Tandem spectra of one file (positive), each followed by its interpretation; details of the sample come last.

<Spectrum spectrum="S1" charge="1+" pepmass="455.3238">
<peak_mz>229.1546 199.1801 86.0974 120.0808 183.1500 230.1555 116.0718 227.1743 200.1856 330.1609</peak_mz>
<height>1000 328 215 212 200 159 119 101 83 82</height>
<annotation>"C11H21N2O3+" "C11H23N2O+" "C5H12N+" "C8H10N+" "C10H19N2O+" "" "" "" "" ""</annotation>
</Spectrum>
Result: Ion C23H43N4O5+, likely [M+H]+ of C23H42N4O5; structure open. Class: Polypeptides. Retention time: 4.3 min.

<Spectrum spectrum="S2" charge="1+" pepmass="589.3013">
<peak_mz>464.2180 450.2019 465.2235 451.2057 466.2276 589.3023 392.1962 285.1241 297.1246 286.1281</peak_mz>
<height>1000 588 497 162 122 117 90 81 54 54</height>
<annotation>"C26H30N3O5+ (C7H11NO lost)" "C25H28N3O5+ (C8H13NO lost)" "" "" "" "precursor" "C23H26N3O3+ (C10H15NO3 lost)" "C16H17N2O3+" "" "C13H20NO6+"</annotation>
</Spectrum>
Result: Ion C33H41N4O6+, likely [M+H]+ of C33H40N4O6; structure open. Retention time: 5.0 min.
Candidates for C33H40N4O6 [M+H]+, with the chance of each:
  CC=C1C(=CC2=NC(=Cc3[nH]c(CC4NC(=O)C(CC)=C4C)c(C)c3CCC(=O)O)C(CCC(=O)O)=C2C)NC(=O)C1C (in silico) (0.13)
  other (0.87)

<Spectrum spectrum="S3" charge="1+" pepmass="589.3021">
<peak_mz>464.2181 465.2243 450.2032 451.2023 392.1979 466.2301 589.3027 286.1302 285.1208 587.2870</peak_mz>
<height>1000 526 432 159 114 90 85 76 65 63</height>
<annotation>"C26H30N3O5+ (C7H11NO lost)" "C26H31N3O5+•" "C25H28N3O5+ (C8H13NO lost)" "" "" "" "precursor" "" "" ""</annotation>
</Spectrum>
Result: Ion C33H41N4O6+, likely [M+H]+ of C33H40N4O6; structure open. Class: Tetrapyrroles and derivatives. Retention time: 5.1 min.
Candidates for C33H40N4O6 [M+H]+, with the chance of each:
  CC=C1C(=CC2=NC(=Cc3[nH]c(CC4NC(=O)C(CC)=C4C)c(C)c3CCC(=O)O)C(CCC(=O)O)=C2C)NC(=O)C1C (in silico) (0.13)
  other (0.87)

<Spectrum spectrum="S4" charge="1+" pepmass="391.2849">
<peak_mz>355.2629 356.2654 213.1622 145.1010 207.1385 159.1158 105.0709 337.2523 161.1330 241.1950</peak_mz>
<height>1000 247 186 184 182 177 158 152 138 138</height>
<annotation>"C24H35O2+ (2 H2O lost)" "" "" "C11H13+" "C13H19O2+ (C11H20O2 lost)" "" "" "C24H33O+ (3 H2O lost)" "C12H17+" "C18H25+ (C6H14O4 lost)"</annotation>
</Spectrum>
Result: The ion is C24H39O4+. Class: Steroids and steroid derivatives. Retention time: 5.2 min.

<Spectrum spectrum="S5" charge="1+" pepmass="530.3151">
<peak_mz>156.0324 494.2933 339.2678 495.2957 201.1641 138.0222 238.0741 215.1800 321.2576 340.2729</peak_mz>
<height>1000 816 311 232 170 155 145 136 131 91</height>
<annotation>"C3H10NO4S+" "C27H44NO5S+ (2 H2O lost)" "C24H35O+ (C3H13NO6S lost)" "" "C15H21+" "C3H8NO3S+" "C8H16NO5S+" "C16H23+" "C24H33+" ""</annotation>
</Spectrum>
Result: Level 3: related to the [M+H]+ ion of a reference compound, CC(CCC(=O)NC(CCS(=O)(=O)O)C(=O)O)C1CCC2C3C(O)CC4CC(O)CCC4(C)C3CCC12C, with -CO (-27.9949 Da). Likely C27H47NO7S, observed as [M+H]+. Retention time: 5.4 min.

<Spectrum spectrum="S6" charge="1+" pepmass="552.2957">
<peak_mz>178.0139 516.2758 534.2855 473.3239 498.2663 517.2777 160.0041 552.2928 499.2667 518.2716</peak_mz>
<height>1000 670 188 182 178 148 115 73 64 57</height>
<annotation>"" "" "C27H45NNaO6S+ (H2O lost)" "" "" "" "C3H7NNaO3S+" "precursor" "" ""</annotation>
</Spectrum>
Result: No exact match. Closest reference: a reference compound, CC(CCC(=O)NC(CCS(=O)(=O)O)C(=O)O)C1CCC2C3C(O)CC4CC(O)CCC4(C)C3CCC12C ([M+Na]+ 580.2915), shifted by -27.9949 (-CO). Formula C27H47NO7S, [M+Na]+. Treat the relationship as a lead only. Retention time: 5.4 min.

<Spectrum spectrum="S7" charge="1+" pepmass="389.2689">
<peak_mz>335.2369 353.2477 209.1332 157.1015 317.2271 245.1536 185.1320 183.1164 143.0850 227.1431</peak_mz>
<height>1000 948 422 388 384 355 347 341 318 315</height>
<annotation>"C24H31O+ (3 H2O lost)" "C24H33O2+ (2 H2O lost)" "C16H17+ (C8H20O4 lost)" "C12H13+" "C24H29+ (H8O4 lost)" "C16H21O2+ (C8H16O2 lost)" "C14H17+" "C14H15+" "C11H11+" "C16H19O+ (C8H18O3 lost)"</annotation>
</Spectrum>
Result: The ion is C24H37O4+. Class: Steroids and steroid derivatives. Retention time: 5.5 min.

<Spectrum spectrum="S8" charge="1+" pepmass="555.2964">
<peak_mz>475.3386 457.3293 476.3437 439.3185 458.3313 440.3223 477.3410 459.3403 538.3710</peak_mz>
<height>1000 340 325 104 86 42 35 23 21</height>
<annotation>"C27H48NaO5+ (SO3 lost)" "C27H46NaO4+ (H2O4S lost)" "" "" "" "" "" "" ""</annotation>
</Spectrum>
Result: Ion C27H48NaO8S+, likely [M+Na]+ of C27H48O8S; structure open. Class: Steroids and steroid derivatives. Retention time: 5.7 min.

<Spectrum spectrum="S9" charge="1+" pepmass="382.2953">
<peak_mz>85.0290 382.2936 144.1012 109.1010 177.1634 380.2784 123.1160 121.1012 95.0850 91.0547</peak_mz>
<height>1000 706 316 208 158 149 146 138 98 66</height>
<annotation>"C4H5O2+" "precursor" "C7H14NO2+" "C8H13+" "C13H21+" "" "C9H15+" "C9H13+" "C7H11+" "C7H7+"</annotation>
</Spectrum>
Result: The ion is C22H40NO4+. Retention time: 5.8 min.

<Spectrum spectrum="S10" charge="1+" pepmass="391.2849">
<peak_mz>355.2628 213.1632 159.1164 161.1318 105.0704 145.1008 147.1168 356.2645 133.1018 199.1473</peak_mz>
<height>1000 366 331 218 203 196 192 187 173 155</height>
<annotation>"C24H35O2+ (2 H2O lost)" "C16H21+ (C8H18O4 lost)" "C12H15+" "C12H17+" "C8H9+" "C11H13+" "C11H15+" "" "C10H13+" "C15H19+ (C9H20O4 lost)"</annotation>
</Spectrum>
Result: Ion C24H39O4+, likely [M+H]+ of C24H38O4; structure open. Class: Steroids and steroid derivatives. Retention time: 5.8 min.
Candidates, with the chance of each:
  CC(CCC(=O)O)C1CCC2C3CC(=O)C4CC(O)CCC4(C)C3CCC12C as [M+H]+ (0.16)
  3beta,7beta-Dihydroxychol-5-en-24-oic Acid, CC(CCC(=O)O)C1CCC2C3C(O)C=C4CC(O)CCC4(C)C3CCC12C as [M+H]+ (0.06)
  Muricholic acid, CC(CCC(=O)O)C1CCC2C3C(O)C(O)C4CC(O)CCC4(C)C3CCC12C as [M+H-H2O]+ (0.04)
  12alpha-hydroxy-3-oxo-5beta-cholan-24-oate, CC(CCC(=O)O)C1CCC2C3CCC4CC(=O)CCC4(C)C3CC(O)C12C as [M+H]+ (0.04)
  other (0.70)

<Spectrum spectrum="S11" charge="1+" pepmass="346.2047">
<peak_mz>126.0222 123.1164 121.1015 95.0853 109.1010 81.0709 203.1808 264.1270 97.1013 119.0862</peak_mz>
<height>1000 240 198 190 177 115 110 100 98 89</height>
<annotation>"C2H8NO3S+" "C9H15+" "C9H13+" "C7H11+" "C8H13+" "C6H9+" "" "" "C7H13+" ""</annotation>
</Spectrum>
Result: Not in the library, but it fragments like FA 11:1 amide of taurine offset by +54.0470 = +C4H6. Ion C17H32NO4S+, neutral C17H31NO4S. The formula is firmer than the structure. Retention time: 6.1 min.

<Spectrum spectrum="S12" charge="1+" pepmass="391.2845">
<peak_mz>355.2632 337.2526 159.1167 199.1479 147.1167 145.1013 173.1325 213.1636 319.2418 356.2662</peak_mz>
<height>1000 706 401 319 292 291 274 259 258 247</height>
<annotation>"C24H35O2+ (2 H2O lost)" "C24H33O+ (3 H2O lost)" "C12H15+" "C15H19+ (C9H20O4 lost)" "C11H15+" "C11H13+" "C13H17+" "C16H21+ (C8H18O4 lost)" "C24H31+ (H8O4 lost)" ""</annotation>
</Spectrum>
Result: The ion is C24H39O4+. Class: Steroids and steroid derivatives. Possibly formed in the source. Retention time: 6.1 min.

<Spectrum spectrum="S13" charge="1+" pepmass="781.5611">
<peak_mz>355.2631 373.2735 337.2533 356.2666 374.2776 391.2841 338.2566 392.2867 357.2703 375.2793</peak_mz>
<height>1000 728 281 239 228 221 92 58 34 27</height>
<annotation>"C24H35O2+" "C24H37O3+" "C24H33O+" "" "" "C24H39O4+" "" "" "" ""</annotation>
</Spectrum>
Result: The ion is C48H77O8+. Class: Steroids and steroid derivatives. Retention time: 6.1 min.

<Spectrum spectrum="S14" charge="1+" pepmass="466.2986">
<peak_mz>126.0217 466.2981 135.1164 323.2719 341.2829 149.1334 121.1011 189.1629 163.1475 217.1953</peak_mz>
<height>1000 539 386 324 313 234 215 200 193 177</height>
<annotation>"C2H8NO3S+" "precursor" "C10H15+" "" "C24H37O+ (C2H7NO3S lost)" "C11H17+" "C9H13+" "C14H21+" "C12H19+" "C16H25+"</annotation>
</Spectrum>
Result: The ion is C26H44NO4S+. Class: Steroids and steroid derivatives. Retention time: 6.2 min.

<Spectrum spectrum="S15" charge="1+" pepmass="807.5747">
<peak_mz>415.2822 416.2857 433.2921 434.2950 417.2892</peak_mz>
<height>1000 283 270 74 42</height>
<annotation>"C24H40NaO4+" "" "C24H42NaO5+" "" ""</annotation>
</Spectrum>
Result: The ion is C48H80NaO8+. Class: Steroids and steroid derivatives. Retention time: 6.4 min.

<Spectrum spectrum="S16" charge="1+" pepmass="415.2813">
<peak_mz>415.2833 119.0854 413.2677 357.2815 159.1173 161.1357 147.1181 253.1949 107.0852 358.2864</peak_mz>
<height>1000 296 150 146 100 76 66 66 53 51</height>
<annotation>"precursor" "C9H11+" "" "" "C12H15+" "" "" "" "C8H11+" ""</annotation>
</Spectrum>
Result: The ion is C24H40NaO4+. Class: Steroids and steroid derivatives. Possibly formed in the source. Retention time: 6.5 min.

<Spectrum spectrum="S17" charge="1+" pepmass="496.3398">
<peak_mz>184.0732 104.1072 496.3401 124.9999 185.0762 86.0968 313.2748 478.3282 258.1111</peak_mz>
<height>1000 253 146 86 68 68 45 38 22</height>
<annotation>"C5H15NO4P+" "C5H14NO+" "precursor" "C2H6O4P+" "" "C5H12N+" "C19H37O3+ (C5H14NO4P lost)" "" ""</annotation>
</Spectrum>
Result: lysophosphatidylcholine; LPC 16:0; C24H50NO7P; [M+H]+. Retention time: 6.7 min.

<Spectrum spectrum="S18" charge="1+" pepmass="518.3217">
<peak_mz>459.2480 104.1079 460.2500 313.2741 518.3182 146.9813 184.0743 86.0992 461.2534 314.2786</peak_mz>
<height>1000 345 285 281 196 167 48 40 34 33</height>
<annotation>"C21H41NaO7P+ (C3H9N lost)" "C5H14NO+" "" "C19H37O3+" "precursor" "C2H5NaO4P+" "C5H15NO4P+" "" "" ""</annotation>
</Spectrum>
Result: Lipid LPC 16:0 (C24H50NO7P, [M+Na]+); chains and positions are not fixed. Retention time: 6.7 min.

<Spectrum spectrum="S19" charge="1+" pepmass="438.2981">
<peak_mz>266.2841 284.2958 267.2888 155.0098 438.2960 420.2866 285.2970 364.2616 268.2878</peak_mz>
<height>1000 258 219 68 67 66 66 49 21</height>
<annotation>"C18H36N+ (C3H9O6P lost)" "C18H38NO+ (C3H7O5P lost)" "" "C3H8O5P+" "precursor" "C21H43NO5P+ (H2O lost)" "" "C18H39NO4P+ (C3H6O2 lost)" ""</annotation>
</Spectrum>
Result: Lipid LPE O-16:1 (C21H44NO6P, [M+H]+), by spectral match. Double-bond position and branching are not determined. Retention time: 6.8 min.

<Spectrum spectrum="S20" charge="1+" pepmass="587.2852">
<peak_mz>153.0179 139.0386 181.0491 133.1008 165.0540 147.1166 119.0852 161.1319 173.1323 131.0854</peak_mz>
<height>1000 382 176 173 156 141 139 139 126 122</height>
<annotation>"C7H5O4+" "C7H7O3+" "C9H9O4+" "C10H13+" "C9H9O3+" "C11H15+" "C9H11+" "C12H17+" "C13H17+" "C10H11+"</annotation>
</Spectrum>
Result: The ion is C32H43O10+. Retention time: 7.0 min.

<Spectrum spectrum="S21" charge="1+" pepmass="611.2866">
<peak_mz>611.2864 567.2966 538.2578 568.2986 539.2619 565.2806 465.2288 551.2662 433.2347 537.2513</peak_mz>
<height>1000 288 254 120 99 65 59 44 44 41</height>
<annotation>"precursor" "C34H39N4O4+ (CO2 lost)" "C34H36NO5+ (CH3N3O lost)" "" "" "C34H37N4O4+ (CH2O2 lost)" "C29H29N4O2+ (C6H10O4 lost)" "C33H35N4O4+ (C2H4O2 lost)" "C23H33N2O6+ (C12H6N2 lost)" ""</annotation>
</Spectrum>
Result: Ion C35H39N4O6+, likely [M+H]+ of C35H38N4O6; structure open. Class: Tetrapyrroles and derivatives. Retention time: 7.1 min.

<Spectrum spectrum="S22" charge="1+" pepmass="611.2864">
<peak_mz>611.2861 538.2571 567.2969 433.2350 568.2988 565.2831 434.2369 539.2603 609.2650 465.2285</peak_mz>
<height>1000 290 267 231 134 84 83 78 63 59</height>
<annotation>"precursor" "" "C34H39N4O4+ (CO2 lost)" "C26H31N3O3+•" "" "C34H37N4O4+ (CH2O2 lost)" "" "" "" "C29H29N4O2+ (C6H10O4 lost)"</annotation>
</Spectrum>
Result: Ion C35H39N4O6+, likely [M+H]+ of C35H38N4O6; structure open. Class: Tetrapyrroles and derivatives. Retention time: 7.1 min.

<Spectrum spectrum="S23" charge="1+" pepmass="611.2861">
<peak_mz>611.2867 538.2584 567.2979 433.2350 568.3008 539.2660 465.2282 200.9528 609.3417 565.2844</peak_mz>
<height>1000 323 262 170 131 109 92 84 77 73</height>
<annotation>"precursor" "C34H36NO5+ (CH3N3O lost)" "C34H39N4O4+ (CO2 lost)" "C26H31N3O3+•" "" "C32H35N4O4+ (C3H4O2 lost)" "C29H29N4O2+ (C6H10O4 lost)" "" "" ""</annotation>
</Spectrum>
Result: Ion C35H39N4O6+, likely [M+H]+ of C35H38N4O6; structure open. Class: Tetrapyrroles and derivatives. Retention time: 7.2 min.

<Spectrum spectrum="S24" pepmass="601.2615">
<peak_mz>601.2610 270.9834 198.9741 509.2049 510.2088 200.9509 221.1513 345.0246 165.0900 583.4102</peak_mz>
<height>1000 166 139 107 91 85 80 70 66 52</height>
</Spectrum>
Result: No confident match or formula. Retention time: 7.2 min.

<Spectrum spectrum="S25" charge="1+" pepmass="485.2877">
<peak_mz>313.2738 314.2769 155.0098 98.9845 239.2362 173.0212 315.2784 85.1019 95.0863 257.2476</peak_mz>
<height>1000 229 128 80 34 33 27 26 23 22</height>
<annotation>"C19H37O3+ (C3H9O6P lost)" "" "C3H8O5P+" "" "C16H31O+" "C3H10O6P+" "" "" "" "C16H33O2+"</annotation>
</Spectrum>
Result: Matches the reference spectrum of LPG 16:0: C22H45O9P, ion [M+H]+. Retention time: 7.5 min.

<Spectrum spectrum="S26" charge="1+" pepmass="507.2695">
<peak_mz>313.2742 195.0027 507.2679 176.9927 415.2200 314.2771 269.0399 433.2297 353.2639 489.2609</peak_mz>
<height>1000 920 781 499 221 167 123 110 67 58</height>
<annotation>"C19H37O3+ (C3H8NaO6P lost)" "C3H9NaO6P+" "precursor" "C3H7NaO5P+" "" "" "C6H15NaO8P+" "" "" ""</annotation>
</Spectrum>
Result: Lipid LPG 16:0 (C22H45O9P, [M+Na]+); chains and positions are not fixed. Retention time: 7.5 min.

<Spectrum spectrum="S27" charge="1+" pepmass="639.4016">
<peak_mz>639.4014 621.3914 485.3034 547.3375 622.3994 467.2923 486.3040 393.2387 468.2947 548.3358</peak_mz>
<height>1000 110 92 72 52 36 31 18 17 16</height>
<annotation>"precursor" "C40H54NaO4+ (H2O lost)" "" "C33H48NaO5+ (C7H8 lost)" "C40H55NaO4+•" "C31H40NaO2+ (C9H16O3 lost)" "" "C24H34NaO3+" "" ""</annotation>
</Spectrum>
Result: Ion C40H56NaO5+, likely [M+Na]+ of C40H56O5; structure open. Class: Prenol lipids. Retention time: 7.6 min.
Candidates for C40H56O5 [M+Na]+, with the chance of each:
  Fucoxanthinol, CC(C=C=C1C(C)(C)CC(O)CC1(C)O)=CC=CC(C)=CC=CC=C(C)C=CC=C(C)C(=O)CC12OC1(C)CC(O)CC2(C)C (0.29)
  Allenicmytiloxanthin, CC(C=C=C1C(C)(C)CC(O)CC1(C)O)=CC=CC(C)=CC=CC=C(C)C=CC=C(C)C(O)=CC(=O)C1(C)CC(O)CC1(C)C (0.03)
  other (0.68)

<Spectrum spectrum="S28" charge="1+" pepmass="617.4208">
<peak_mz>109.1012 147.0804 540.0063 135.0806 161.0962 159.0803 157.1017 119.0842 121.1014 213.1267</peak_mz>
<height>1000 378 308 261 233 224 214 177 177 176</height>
<annotation>"C8H13+" "C10H11O+" "" "C9H11O+" "C11H13O+" "C11H11O+" "C12H13+" "" "C9H13+" "C15H17O+"</annotation>
</Spectrum>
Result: Ion C40H57O5+, likely [M+H]+ of C40H56O5; structure open. Class: Prenol lipids. Retention time: 7.6 min.
Candidates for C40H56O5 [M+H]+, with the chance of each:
  Fucoxanthinol, CC(C=C=C1C(C)(C)CC(O)CC1(C)O)=CC=CC(C)=CC=CC=C(C)C=CC=C(C)C(=O)CC12OC1(C)CC(O)CC2(C)C (0.44)
  Allenicmytiloxanthin, CC(C=C=C1C(C)(C)CC(O)CC1(C)O)=CC=CC(C)=CC=CC=C(C)C=CC=C(C)C(O)=CC(=O)C1(C)CC(O)CC1(C)C (0.05)
  CC(C=CC=C(C)C=CC12OC1(C)CC(O)CC2(C)C)=CC=CC=C(C)C=CC=C(C=C=C1C(C)(C)CC(O)CC1(C)O)CO (0.05)
  other (0.46)

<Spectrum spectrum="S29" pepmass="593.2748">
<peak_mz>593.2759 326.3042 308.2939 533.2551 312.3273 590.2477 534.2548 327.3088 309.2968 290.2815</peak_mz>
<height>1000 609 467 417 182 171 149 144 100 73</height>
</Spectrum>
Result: Unknown. Retention time: 9.0 min.

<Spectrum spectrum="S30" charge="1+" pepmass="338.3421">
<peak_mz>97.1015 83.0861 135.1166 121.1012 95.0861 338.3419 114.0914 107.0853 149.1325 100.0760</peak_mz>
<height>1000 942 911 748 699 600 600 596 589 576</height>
<annotation>"C7H13+" "C6H11+" "C10H15+" "C9H13+" "C7H11+" "precursor" "C6H12NO+" "C8H11+" "C11H17+ (C11H27NO lost)" "C5H10NO+"</annotation>
</Spectrum>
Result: The ion is C22H44NO+. Class: Fatty Acyls. Retention time: 9.7 min.

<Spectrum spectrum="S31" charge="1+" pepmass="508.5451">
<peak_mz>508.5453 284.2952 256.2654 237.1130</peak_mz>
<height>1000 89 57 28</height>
<annotation>"precursor" "C18H38NO+" "" ""</annotation>
</Spectrum>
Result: The ion is C34H70NO+. Retention time: 10.1 min.
Candidates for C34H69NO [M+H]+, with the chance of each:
  N-hexadecyloctadecanamide, CCCCCCCCCCCCCCCCCC(=O)NCCCCCCCCCCCCCCCC (0.23)
  N-octadecylhexadecanamide, CCCCCCCCCCCCCCCCCCNC(=O)CCCCCCCCCCCCCCC (0.17)
  N,N-dihexadecylacetamide, CCCCCCCCCCCCCCCCN(CCCCCCCCCCCCCCCC)C(C)=O (0.04)
  other (0.56)

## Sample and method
Organism or sample type: Kyphosus cinerascens
Instrument: maXis
Preparation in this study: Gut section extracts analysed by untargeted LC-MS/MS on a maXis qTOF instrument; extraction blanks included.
Sample metadata: setting: wild-caught; material: gut (foregut or midgut); treatment: wild diet
Study: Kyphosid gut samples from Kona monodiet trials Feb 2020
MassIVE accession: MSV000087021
